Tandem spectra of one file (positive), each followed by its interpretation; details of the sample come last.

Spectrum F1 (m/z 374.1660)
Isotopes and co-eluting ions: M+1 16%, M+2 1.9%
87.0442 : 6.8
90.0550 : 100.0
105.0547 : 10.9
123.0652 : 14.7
Formula only (level 4): ion C13H28NO11+; adduct uncertain. RT = 8.0 min Energy setting: 30.

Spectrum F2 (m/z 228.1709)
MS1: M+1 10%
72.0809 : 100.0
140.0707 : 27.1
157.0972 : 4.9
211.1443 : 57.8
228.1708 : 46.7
Main product ions: 211.1443 C11H19N2O2+, 140.0707 C7H10NO2+, 72.0809 C4H10N+. Likely formula C11H21N3O2 ([M+H]+, ion C11H22N3O2+). (p = 0.95). RT = 8.1 min Energy setting: 30.
Chance of each structure for C11H21N3O2 [M+H]+: NCCCCNCCCN1C(=O)CCC1=O (in silico): 0.16 | none of these: 0.84

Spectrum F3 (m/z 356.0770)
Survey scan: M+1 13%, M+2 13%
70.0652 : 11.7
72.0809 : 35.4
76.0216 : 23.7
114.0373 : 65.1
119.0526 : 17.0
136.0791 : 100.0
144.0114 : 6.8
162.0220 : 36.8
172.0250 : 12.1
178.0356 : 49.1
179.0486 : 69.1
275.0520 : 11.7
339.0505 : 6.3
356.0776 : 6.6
Likely formula C11H21N3O4S3 ([M+H]+, ion C11H22N3O4S3+). Likely class: Carboxylic acids and derivatives. (p = 0.99). RT = 8.1 min Energy setting: 30.
Chance of each structure for C11H21N3O4S3 [M+H]+: Sulforaphane-cysteine-glycine, C[S+]([O-])CCCCN=C(S)SCC(N)C(=O)NCC(=O)O: 0.44 | none of these: 0.56

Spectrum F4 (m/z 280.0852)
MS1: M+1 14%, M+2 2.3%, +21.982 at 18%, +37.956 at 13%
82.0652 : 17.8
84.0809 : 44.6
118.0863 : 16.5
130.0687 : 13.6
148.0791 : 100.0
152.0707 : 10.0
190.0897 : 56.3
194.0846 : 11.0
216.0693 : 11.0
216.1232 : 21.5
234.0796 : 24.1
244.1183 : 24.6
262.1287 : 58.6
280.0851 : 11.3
Likely formula C10H17NO6S ([M+H]+, ion C10H18NO6S+). Likely class: Carboxylic acids and derivatives. (p = 0.97). RT = 8.1 min Energy setting: 30.

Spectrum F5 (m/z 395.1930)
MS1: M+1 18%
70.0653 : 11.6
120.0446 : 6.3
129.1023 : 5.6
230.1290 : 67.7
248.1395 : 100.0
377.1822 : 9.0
Likely formula C18H26N4O6 ([M+H]+, ion C18H27N4O6+). Likely class: Carboxylic acids and derivatives. (p = 0.98). RT = 8.1 min Energy setting: 30.

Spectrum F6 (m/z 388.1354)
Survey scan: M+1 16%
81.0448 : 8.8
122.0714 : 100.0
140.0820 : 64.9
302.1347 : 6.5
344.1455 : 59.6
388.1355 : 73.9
Fragment formulas: 344.1455 C14H22N3O7+, 140.0820 C6H10N3O+, 122.0714 C6H8N3+. Likely formula C15H21N3O9 ([M+H]+, ion C15H22N3O9+). Likely class: Organooxygen compounds. (p = 0.96). RT = 8.3 min Energy setting: 30.

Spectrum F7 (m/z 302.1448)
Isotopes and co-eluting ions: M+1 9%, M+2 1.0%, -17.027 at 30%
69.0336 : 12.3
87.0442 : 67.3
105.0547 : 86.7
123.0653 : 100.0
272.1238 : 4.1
Composition C10H24NO9+; not identified further. (p = 1.00). RT = 8.1 min Energy setting: 30.

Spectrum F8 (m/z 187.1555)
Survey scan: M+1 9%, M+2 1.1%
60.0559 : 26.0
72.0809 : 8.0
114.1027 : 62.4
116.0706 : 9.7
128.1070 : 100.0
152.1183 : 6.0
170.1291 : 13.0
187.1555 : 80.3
Fragment formulas: 170.1291 C8H16N3O+, 128.1070 C7H14NO+, 114.1027 C5H12N3+. Likely formula C8H18N4O ([M+H]+, ion C8H19N4O+). Likely class: Organonitrogen compounds. (p = 0.94). RT = 8.0 min Energy setting: 30.
Chance of each structure for C8H18N4O [M+H]+: C3:0 Agmatine, CCC(=O)NCCCCNC(=N)N: 0.23 | CC(=O)CNCCCCNC(=N)N: 0.03 | none of these: 0.74

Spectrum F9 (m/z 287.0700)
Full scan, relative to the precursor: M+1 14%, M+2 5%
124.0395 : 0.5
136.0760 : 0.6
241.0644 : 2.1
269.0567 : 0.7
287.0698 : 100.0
Peaks explained: 241.0644 C10H13N2O3S+, 136.0760 C8H10NO+, 124.0395 C6H6NO2+. Composition C11H15N2O5S+; not identified further. (p = 0.99). RT = 8.1 min Energy setting: 30.

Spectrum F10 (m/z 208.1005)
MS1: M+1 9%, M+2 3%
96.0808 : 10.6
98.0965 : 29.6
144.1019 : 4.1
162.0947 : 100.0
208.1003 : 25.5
Likely formula C8H17NO3S ([M+H]+, ion C8H18NO3S+). Likely class: Carboxylic acids and derivatives. (p = 1.00). RT = 8.1 min Energy setting: 30.
Chance of each structure for C8H17NO3S [M+H]+: CS(=O)CCCCCC(N)C(=O)O (in silico): 0.09 | N-hydroxytrihomomethionine, CSCCCCCC(NO)C(=O)O: 0.04 | none of these: 0.87

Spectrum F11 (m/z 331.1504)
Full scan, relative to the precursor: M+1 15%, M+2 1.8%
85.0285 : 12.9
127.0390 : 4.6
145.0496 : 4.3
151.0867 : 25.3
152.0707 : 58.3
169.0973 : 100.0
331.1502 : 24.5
Likely formula C14H22N2O7 ([M+H]+, ion C14H23N2O7+). (p = 0.99). RT = 8.3 min Energy setting: 30.
Chance of each structure for C14H22N2O7 [M+H]+: Cc1ncc(CO)c(CN)c1OC1OC(CO)C(O)C(O)C1O: 0.18 | Cc1ncc(COC2OC(CO)C(O)C(O)C2O)c(CN)c1O: 0.15 | none of these: 0.67

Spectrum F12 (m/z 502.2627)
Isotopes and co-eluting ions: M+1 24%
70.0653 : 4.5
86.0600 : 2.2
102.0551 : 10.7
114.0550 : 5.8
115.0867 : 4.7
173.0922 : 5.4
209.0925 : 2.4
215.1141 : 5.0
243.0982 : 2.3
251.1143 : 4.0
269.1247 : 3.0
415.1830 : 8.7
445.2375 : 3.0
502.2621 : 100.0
Likely formula C20H35N7O8 ([M+H]+, ion C20H36N7O8+). (p = 0.93). RT = 8.2 min Energy setting: 30.

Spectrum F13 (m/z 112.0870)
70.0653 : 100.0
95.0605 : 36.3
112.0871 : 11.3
Assigned ions: 95.0605 C5H7N2+, 70.0653 C4H8N+. Likely formula C5H9N3 ([M+H]+, ion C5H10N3+). (p = 0.95). RT = 8.1 min Energy setting: 30.
Chance of each structure for C5H9N3 [M+H]+: 2,5-dihydropyrrole-1-carboximidamide, N=C(N)N1CC=CC1: 0.21 | Histamine, NCCc1c[nH]cn1: 0.06 | 6-methyl-4,5-dihydropyrimidin-2-amine, CC1=NC(N)=NCC1: 0.04 | none of these: 0.69

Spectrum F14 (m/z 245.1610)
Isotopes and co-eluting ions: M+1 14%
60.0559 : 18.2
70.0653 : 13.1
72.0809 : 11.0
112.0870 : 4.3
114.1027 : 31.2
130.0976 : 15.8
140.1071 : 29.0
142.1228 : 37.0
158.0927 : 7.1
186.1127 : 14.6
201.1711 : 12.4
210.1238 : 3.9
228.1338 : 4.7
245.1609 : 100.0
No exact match. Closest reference: Octopine, CC(NC(CCCN=C(N)N)C(=O)O)C(=O)O ([M+H]+ 247.1401), shifted by -1.9793 (+CH2 -O). (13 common, 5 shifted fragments) That gives C10H20N4O3 ([M+H]+). The link is tentative. RT = 8.3 min Energy setting: 30.

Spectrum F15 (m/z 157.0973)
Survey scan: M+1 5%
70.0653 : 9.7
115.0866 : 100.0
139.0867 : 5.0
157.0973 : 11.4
Likely formula C7H12N2O2 ([M+H]+, ion C7H13N2O2+). (p = 0.84). RT = 8.3 min Energy setting: 30.
Chance of each structure for C7H12N2O2 [M+H]+: CC(=O)NC1CCCNC1=O: 0.33 | none of these: 0.67

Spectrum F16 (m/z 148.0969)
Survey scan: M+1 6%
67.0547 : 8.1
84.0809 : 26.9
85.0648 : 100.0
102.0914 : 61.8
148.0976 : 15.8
Composition C6H14NO3+; not identified further. Likely class: Carboxylic acids and derivatives. (p = 1.00). RT = 8.1 min Energy setting: 30.

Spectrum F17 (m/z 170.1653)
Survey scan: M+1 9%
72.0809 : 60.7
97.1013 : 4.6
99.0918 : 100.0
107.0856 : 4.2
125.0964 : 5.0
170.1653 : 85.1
Fragment formulas: 99.0918 C5H11N2+, 97.1013 C7H13+, 72.0809 C4H10N+. Likely formula C9H19N3 ([M+H]+, ion C9H20N3+). (p = 0.76). RT = 8.3 min Energy setting: 30.

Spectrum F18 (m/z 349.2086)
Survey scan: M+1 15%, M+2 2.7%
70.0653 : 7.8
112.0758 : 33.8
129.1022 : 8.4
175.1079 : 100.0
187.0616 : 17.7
Composition C14H29N4O6+; not identified further. (p = 0.99). RT = 8.1 min Energy setting: 30.

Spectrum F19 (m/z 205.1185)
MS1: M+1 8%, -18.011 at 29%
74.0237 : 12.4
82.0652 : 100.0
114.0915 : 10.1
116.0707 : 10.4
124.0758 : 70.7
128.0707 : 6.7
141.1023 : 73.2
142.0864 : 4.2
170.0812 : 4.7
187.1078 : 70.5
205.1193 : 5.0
Likely formula C8H16N2O4 ([M+H]+, ion C8H17N2O4+). Likely class: Carboxylic acids and derivatives. (p = 0.99). RT = 8.1 min Energy setting: 30.
Chance of each structure for C8H16N2O4 [M+H]+: CC(=O)NCCC(O)CC(N)C(=O)O (in silico): 0.16 | N6-Acetyl-5S-hydroxy-lysine, CC(=O)NCC(O)CCC(N)C(=O)O: 0.10 | none of these: 0.74

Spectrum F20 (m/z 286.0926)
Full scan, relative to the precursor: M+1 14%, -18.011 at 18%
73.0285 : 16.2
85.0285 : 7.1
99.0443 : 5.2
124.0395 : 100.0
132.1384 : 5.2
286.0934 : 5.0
Fragment formulas: 124.0395 C6H6NO2+, 73.0285 C3H5O2+. Composition C12H16NO7+; not identified further. (p = 1.00). RT = 8.2 min Energy setting: 30.
Chance of each structure for C12H16NO7 [M]+: N-Glucosylnicotinate, O=C(O)c1ccc[n+](C2OC(CO)C(O)C(O)C2O)c1: 0.42 | O=CC(O)C(O)C(O)C(O)C[n+]1cccc(C(=O)O)c1 (in silico): 0.04 | none of these: 0.54

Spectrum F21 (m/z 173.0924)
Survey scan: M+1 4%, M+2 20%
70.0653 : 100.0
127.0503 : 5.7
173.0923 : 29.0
Peaks explained: 127.0503 C5H7N2O2+, 70.0653 C4H8N+. Likely formula C7H12N2O3 ([M+H]+, ion C7H13N2O3+). Likely class: Carboxylic acids and derivatives. (p = 0.97). RT = 8.2 min Energy setting: 30.
Chance of each structure for C7H12N2O3 [M+H]+: H-pro-gly-oh, O=C(O)CNC(=O)C1CCCN1: 0.30 | none of these: 0.70

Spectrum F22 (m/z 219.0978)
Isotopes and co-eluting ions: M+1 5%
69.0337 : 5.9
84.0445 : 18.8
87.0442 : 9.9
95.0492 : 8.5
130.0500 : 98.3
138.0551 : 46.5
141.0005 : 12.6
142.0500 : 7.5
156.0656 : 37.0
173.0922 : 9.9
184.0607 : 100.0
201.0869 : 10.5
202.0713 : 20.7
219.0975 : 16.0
Likely formula C8H14N2O5 ([M+H]+, ion C8H15N2O5+). Likely class: Carboxylic acids and derivatives. (p = 0.99). RT = 8.2 min Energy setting: 30.

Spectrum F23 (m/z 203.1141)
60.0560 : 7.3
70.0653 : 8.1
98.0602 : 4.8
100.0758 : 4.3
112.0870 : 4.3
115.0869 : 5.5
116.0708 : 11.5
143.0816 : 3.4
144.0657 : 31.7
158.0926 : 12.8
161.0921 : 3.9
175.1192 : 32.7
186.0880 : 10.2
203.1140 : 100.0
Fragment formulas: 175.1192 C6H15N4O2+, 144.0657 C6H10NO3+. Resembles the [M+H]+ spectrum of C4:0 N-Acyl Arginine (CCCC(=O)NC(CCCN=C(N)N)C(=O)O, m/z 245.1608); the precursor differs by -C3H6. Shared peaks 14, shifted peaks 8. Ion C7H15N4O3+, neutral C7H14N4O3. RT = 8.2 min Energy setting: 30.

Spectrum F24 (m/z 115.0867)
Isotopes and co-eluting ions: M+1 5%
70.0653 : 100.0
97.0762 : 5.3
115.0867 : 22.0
Peaks explained: 97.0762 C5H9N2+, 70.0653 C4H8N+. Likely formula C5H10N2O ([M+H]+, ion C5H11N2O+). Likely class: Carboxylic acids and derivatives. (p = 0.96). RT = 8.3 min Energy setting: 30.
Chance of each structure: 3-aminopiperidin-2-one, NC1CCCNC1=O as [M+H]+: 0.15 | Ornithine, NCCCC(N)C(=O)O as [M+H-H2O]+: 0.15 | none of these: 0.70

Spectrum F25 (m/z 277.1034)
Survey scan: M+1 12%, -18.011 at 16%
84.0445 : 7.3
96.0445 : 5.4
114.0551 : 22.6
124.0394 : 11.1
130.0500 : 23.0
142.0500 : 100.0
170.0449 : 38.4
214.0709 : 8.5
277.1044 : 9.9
Likely formula C10H16N2O7 ([M+H]+, ion C10H17N2O7+). Likely class: Carboxylic acids and derivatives. (p = 0.98). RT = 8.2 min Energy setting: 30.

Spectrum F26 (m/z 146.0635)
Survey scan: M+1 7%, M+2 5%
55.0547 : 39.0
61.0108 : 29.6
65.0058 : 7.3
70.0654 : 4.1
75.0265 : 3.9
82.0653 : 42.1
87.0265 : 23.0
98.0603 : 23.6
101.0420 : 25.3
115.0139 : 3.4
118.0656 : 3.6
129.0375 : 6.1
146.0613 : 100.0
No confident match or formula. RT = 8.1 min Energy setting: 30.

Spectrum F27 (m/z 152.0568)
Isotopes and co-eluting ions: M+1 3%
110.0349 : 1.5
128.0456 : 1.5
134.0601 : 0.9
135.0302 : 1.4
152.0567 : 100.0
Main product ions: 135.0302 C5H3N4O+, 110.0349 C4H4N3O+. Composition C5H6N5O+; not identified further. (p = 1.00). RT = 8.3 min Energy setting: 30.

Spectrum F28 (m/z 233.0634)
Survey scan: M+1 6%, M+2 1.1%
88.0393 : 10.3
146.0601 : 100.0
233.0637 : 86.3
Unknown. RT = 8.1 min Energy setting: 30.

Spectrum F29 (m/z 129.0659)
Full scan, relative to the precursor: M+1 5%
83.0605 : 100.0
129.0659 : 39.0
Likely formula C5H8N2O2 ([M+H]+, ion C5H9N2O2+). Likely class: Carboxylic acids and derivatives. (p = 0.96). RT = 8.1 min Energy setting: 30.
Chance of each structure for C5H8N2O2 [M+H]+: 3-methyl-4,5-dihydro-1H-pyrazole-5-carboxylic acid, CC1=NNC(C(=O)O)C1: 0.05 | 2-Amino-4-cyanobutanoic acid, N#CCCC(N)C(=O)O: 0.05 | 2-methyl-4,5-dihydro-1H-imidazole-5-carboxylic acid, CC1=NCC(C(=O)O)N1: 0.05 | 1,4,5,6-tetrahydropyridazine-6-carboxylic acid, O=C(O)C1CCC=NN1: 0.04 | none of these: 0.81

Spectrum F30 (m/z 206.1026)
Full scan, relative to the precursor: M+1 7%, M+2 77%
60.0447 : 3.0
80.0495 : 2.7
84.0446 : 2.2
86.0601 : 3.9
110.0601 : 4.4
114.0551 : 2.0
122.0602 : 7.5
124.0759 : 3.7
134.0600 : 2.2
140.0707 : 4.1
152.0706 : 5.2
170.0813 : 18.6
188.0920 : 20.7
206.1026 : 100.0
Level 3: related to the [M+H]+ ion of a known compound, CCCNC(C=O)C(O)C(O)C(O)CO, with -CH4 (-16.0313 Da). 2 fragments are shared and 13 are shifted. Ion C8H16NO5+, neutral C8H15NO5. The link is tentative. RT = 8.2 min Energy setting: 30.

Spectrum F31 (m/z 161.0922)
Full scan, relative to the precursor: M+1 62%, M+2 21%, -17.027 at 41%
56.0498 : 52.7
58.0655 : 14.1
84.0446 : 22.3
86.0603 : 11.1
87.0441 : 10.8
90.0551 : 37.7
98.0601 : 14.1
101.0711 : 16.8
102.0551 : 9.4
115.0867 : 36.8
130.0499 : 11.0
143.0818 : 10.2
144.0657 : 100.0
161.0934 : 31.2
Unknown. RT = 8.2 min Energy setting: 30.

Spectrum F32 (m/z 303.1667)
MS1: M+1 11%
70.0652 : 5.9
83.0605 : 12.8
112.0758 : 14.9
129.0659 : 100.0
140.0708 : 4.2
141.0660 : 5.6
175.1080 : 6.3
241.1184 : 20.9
Peaks explained: 241.1184 C11H17N2O4+, 129.0659 C5H9N2O2+, 112.0758 C6H10NO+. Composition C12H23N4O5+; not identified further. Likely class: Carboxylic acids and derivatives. (p = 0.96). RT = 8.1 min Energy setting: 30.

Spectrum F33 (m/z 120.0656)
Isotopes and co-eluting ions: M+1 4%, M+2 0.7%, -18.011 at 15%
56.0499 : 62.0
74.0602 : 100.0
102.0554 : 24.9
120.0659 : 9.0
Likely formula C4H9NO3 ([M+H]+, ion C4H10NO3+). Likely class: Carboxylic acids and derivatives. (p = 1.00). RT = 8.2 min Energy setting: 30.
Chance of each structure for C4H9NO3 [M+H]+: threonine, CC(O)C(N)C(=O)O: 0.14 | none of these: 0.86

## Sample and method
Organism or sample type: Arabidopsis thaliana
Instrument: Thermo Q Exactive HF hybrid Orbitrap
This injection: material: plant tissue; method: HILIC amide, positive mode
Study: Arabidopsis Nit1 knockout metabolomics
